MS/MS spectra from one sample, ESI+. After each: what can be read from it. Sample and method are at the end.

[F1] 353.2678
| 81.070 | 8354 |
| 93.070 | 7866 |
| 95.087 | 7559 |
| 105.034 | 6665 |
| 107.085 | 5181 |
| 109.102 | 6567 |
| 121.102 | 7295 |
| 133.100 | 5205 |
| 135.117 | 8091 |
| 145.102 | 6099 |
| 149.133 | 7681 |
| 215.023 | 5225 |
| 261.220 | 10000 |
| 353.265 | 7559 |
Level 3: C21H36O4 | [M+H]+ | MG 18:3 or isomer. Double-bond position and branching are not determined. It comes off at 7.2 min.
Fragment ions: 81.070 = C6H9+; 93.070 = C7H9+; 107.085 = C8H11+; 109.102 = C8H13+; 121.102 = C9H13+; 135.117 = C10H15+; 145.102 = C11H13+; 149.133 = C11H17+; 261.220 = C18H29O+ loss of C3H8O3; 353.265 = C21H37O4+ (precursor)

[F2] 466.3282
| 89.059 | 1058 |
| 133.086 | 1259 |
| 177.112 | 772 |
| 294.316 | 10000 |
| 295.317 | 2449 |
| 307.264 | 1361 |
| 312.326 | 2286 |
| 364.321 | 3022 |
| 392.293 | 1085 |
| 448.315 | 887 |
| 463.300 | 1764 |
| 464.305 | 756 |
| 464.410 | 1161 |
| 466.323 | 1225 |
[M+H]+ of C23H48NO6P. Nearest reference: LPE O-18:1; the fit is partial. Double-bond position and branching are not determined. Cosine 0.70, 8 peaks. It comes off at 7.3 min.
Fragment ions: 294.316 = C20H40N+ loss of C3H9O6P; 312.326 = C20H42NO+ loss of C3H7O5P; 392.293 = C20H43NO4P+ loss of C3H6O2

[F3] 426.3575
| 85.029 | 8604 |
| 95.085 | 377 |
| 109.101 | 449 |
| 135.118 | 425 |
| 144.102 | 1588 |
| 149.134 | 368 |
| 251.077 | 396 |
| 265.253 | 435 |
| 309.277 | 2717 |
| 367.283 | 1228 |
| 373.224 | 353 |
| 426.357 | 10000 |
Lipid: CAR 18:1 (C25H47NO4, [M+H]+). It comes off at 7.4 min.
Fragment ions: 85.029 = C4H5O2+; 95.085 = C7H11+; 109.101 = C8H13+; 144.102 = C7H14NO2+; 265.253 = C18H33O+ loss of C7H15NO3; 309.277 = C20H37O2+ loss of C5H11NO2; 367.283 = C22H39O4+ loss of C3H9N; 426.357 = C25H48NO4+ (precursor)

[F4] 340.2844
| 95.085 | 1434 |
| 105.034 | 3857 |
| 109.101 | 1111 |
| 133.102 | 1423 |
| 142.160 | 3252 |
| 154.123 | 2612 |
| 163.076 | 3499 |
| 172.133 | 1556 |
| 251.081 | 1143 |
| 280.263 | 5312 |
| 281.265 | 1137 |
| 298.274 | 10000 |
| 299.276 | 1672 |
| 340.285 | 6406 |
The ion is C20H38NO3+. It comes off at 7.4 min.
Fragment ions: 95.085 = C7H11+; 105.034 = C7H5O+; 109.101 = C8H13+; 133.102 = C10H13+; 142.160 = C9H20N+ loss of C11H18O3; 154.123 = C9H16NO+ loss of C11H22O2; 163.076 = C10H11O2+ loss of C10H27NO; 172.133 = C9H18NO2+ loss of C11H20O; 280.263 = C18H34NO+ loss of C2H4O2; 298.274 = C18H36NO2+ loss of C2H2O; 340.285 = C20H38NO3+ (precursor)

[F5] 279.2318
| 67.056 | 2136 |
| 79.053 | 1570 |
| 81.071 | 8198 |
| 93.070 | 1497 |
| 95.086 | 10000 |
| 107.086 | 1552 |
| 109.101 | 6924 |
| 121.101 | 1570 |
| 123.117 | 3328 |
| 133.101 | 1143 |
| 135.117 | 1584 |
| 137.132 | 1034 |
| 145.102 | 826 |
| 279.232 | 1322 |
FA 18:3, C18H30O2, [M+H]+ (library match). The chain is known only by its carbons and double bonds. It comes off at 7.7 min.
Fragment ions: 79.053 = C6H7+; 81.071 = C6H9+ loss of C12H22O2; 93.070 = C7H9+ loss of C11H22O2; 95.086 = C7H11+ loss of C11H20O2; 107.086 = C8H11+ loss of C10H20O2; 109.101 = C8H13+ loss of C10H18O2; 121.101 = C9H13+ loss of C9H18O2; 123.117 = C9H15+ loss of C9H16O2; 133.101 = C10H13+ loss of C8H18O2; 135.117 = C10H15+ loss of C8H16O2; 137.132 = C10H17+ loss of C8H14O2; 145.102 = C11H13+ loss of C7H18O2; 279.232 = C18H31O2+ (precursor)

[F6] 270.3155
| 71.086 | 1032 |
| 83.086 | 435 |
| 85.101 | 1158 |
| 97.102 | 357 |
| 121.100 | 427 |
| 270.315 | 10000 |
The ion is C18H40N+. It comes off at 7.7 min.
Fragment ions: 71.086 = C5H11+ loss of C13H29N; 83.086 = C6H11+ loss of C12H29N; 85.101 = C6H13+ loss of C12H27N; 97.102 = C7H13+ loss of C11H27N; 270.315 = C18H40N+ (precursor)

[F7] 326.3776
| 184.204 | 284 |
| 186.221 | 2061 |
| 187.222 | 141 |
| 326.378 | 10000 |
[M]+ of C22H48N: Didecyl-dimethylammonium, CCCCCCCCCC[N+](C)(C)CCCCCCCCCC, or an isomer much like it. It comes off at 7.8 min.
Structure candidates for C22H48N [M]+, most likely first: Didecyl-dimethylammonium, CCCCCCCCCC[N+](C)(C)CCCCCCCCCC: 0.96; not listed: 0.04
Fragment ions: 186.221 = C12H28N+ loss of C10H20; 326.378 = C22H48N+ (precursor)

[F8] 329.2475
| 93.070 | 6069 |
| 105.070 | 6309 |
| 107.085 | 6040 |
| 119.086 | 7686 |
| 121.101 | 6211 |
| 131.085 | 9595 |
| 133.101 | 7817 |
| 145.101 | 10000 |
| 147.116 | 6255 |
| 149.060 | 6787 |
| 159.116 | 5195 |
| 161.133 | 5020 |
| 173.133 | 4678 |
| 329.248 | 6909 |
The ion is C22H33O2+. Likely class: Fatty Acyls. It comes off at 7.9 min.
Fragment ions: 93.070 = C7H9+; 105.070 = C8H9+; 107.085 = C8H11+; 119.086 = C9H11+; 121.101 = C9H13+; 131.085 = C10H11+ loss of C12H22O2; 133.101 = C10H13+ loss of C12H20O2; 145.101 = C11H13+ loss of C11H20O2; 147.116 = C11H15+ loss of C11H18O2; 149.060 = C9H9O2+ loss of C13H24; 159.116 = C12H15+ loss of C10H18O2; 161.133 = C12H17+ loss of C10H16O2; 173.133 = C13H17+ loss of C9H16O2; 329.248 = C22H33O2+ (precursor)

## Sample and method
Source: Homo sapiens
MS platform: maXis
Study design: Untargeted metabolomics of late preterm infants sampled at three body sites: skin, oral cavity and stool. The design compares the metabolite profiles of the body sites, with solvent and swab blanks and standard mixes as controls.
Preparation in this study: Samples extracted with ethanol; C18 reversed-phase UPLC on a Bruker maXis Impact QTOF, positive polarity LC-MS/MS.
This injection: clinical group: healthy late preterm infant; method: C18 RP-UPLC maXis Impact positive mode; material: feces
